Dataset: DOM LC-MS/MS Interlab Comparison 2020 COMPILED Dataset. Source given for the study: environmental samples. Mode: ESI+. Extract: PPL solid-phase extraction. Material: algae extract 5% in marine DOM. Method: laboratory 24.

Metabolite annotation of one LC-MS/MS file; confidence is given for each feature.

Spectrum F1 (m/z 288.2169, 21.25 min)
	106.086;1285
	109.101;731 = C8H13+
	161.133;1901 = C12H17+
	175.148;1709 = C13H19+
	193.159;1913 = C13H21O+ (C2H9NO3 lost)
	207.138;1041 = C13H19O2+ (C2H11NO2 lost)
	221.153;1691 = C14H21O2+ (CH9NO2 lost)
	239.164;2402 = C14H23O3+ (CH7NO lost)
	253.180;10000 = C15H25O3+ (H2O + NH3 lost)
	271.190;712 = C15H27O4+ (NH3 lost)
Result: Ion formula C15H30NO4+; adduct and structure open.

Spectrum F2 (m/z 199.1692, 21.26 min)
	55.055;2426 = C4H7+
	69.070;10000 = C5H9+
	83.086;5850 = C6H11+
	97.101;3533 = C7H13+
	107.086;2494 = C8H11+ (C4H12O2 lost)
	111.117;9507 = C8H15+ (C4H8O2 lost)
	121.101;2659 = C9H13+ (C3H10O2 lost)
	149.133;7769 = C11H17+ (CH6O2 lost)
	167.143;5039 = C11H19O+ (CH4O lost)
	199.170;3081 = C12H23O2+ (precursor)
Result: Ion C12H23O2+, likely [M+H]+ of C12H22O2; structure open.

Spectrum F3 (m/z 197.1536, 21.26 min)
	57.070;5688 = C4H9+
	81.070;6226 = C6H9+
	95.086;10000 = C7H11+
	109.101;5083 = C8H13+ (C4H8O2 lost)
	123.080;2793 = C8H11O+ (C4H10O lost)
	137.133;6934 = C10H17+ (C2H4O2 lost)
	161.133;3647 = C12H17+ (2 H2O lost)
	169.159;8213 = C11H21O+ (CO lost)
	179.143;2942 = C12H19O+ (H2O lost)
	197.154;7559 = C12H21O2+ (precursor)
Result: Ion formula C12H21O2+; adduct and structure open.

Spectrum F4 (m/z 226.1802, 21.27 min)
	81.070;562 = C6H9+
	107.086;698 = C8H11+
	110.097;617 = C7H12N+
	121.101;578 = C9H13+
	124.112;1165 = C8H14N+
	138.128;930 = C9H16N+ (C4H8O2 lost)
	163.148;672 = C12H19+ (CH5NO2 lost)
	180.175;10000 = C12H22N+ (CH2O2 lost)
	217.009;571
	226.180;4895 = C13H24NO2+ (precursor)
Result: Ion formula C13H24NO2+; adduct and structure open. May be an in-source fragment.

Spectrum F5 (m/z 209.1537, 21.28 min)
	93.070;4622 = C7H9+
	95.086;2842 = C7H11+
	107.086;2688 = C8H11+
	121.101;2888 = C9H13+ (C4H8O2 lost)
	135.117;10000 = C10H15+ (C3H6O2 lost)
	149.096;3049 = C10H13O+ (C3H8O lost)
	149.133;5967 = C11H17+ (C2H4O2 lost)
	159.117;3486 = C12H15+ (CH6O2 lost)
	177.128;6279 = C12H17O+ (CH4O lost)
	209.154;9771 = C13H21O2+ (precursor)
Result: Ion formula C13H21O2+; adduct and structure open. May be an in-source fragment.

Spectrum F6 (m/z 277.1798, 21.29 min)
	57.070;2047 = C4H9+
	161.096;5454 = C11H13O+
	165.055;3076 = C9H9O3+
	175.112;1476 = C12H15O+
	179.107;2109 = C11H15O2+ (C6H10O lost)
	203.107;4487 = C13H15O2+ (C4H10O lost)
	217.159;495 = C15H21O+ (C2H4O2 lost)
	219.138;702 = C14H19O2+ (C3H6O lost)
	221.117;10000 = C13H17O3+ (C4H8 lost)
	277.179;1774 = C17H25O3+ (precursor)
Result: Ion formula C17H25O3+; adduct and structure open.

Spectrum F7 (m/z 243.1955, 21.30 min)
	83.086;2231 = C6H11+
	85.065;2180 = C5H9O+
	95.086;4978 = C7H11+
	109.101;6172 = C8H13+
	165.164;6362 = C12H21+ (C2H6O3 lost)
	175.148;5000 = C13H19+ (CH8O3 lost)
	183.174;2825 = C12H23O+ (C2H4O2 lost)
	193.159;3843 = C13H21O+ (CH6O2 lost)
	211.169;3650 = C13H23O2+ (CH4O lost)
	229.180;10000 = C13H25O3+ (CH2 lost)
Result: Ion formula C14H27O3+; adduct and structure open.

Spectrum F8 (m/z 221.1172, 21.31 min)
	57.070;561 = C4H9+
	137.060;532 = C8H9O2+ (C5H8O lost)
	161.096;5010 = C11H13O+ (C2H4O2 lost)
	165.055;6084 = C9H9O3+ (C4H8 lost)
	175.112;1129 = C12H15O+ (CH2O2 lost)
	179.107;5215 = C11H15O2+ (C2H2O lost)
	193.122;388 = C12H17O2+ (CO lost)
	193.158;291
	203.107;1327 = C13H15O2+ (H2O lost)
	221.117;10000 = C13H17O3+ (precursor)
Result: Ion formula C13H17O3+; adduct and structure open. Possibly an in-source product of F6.
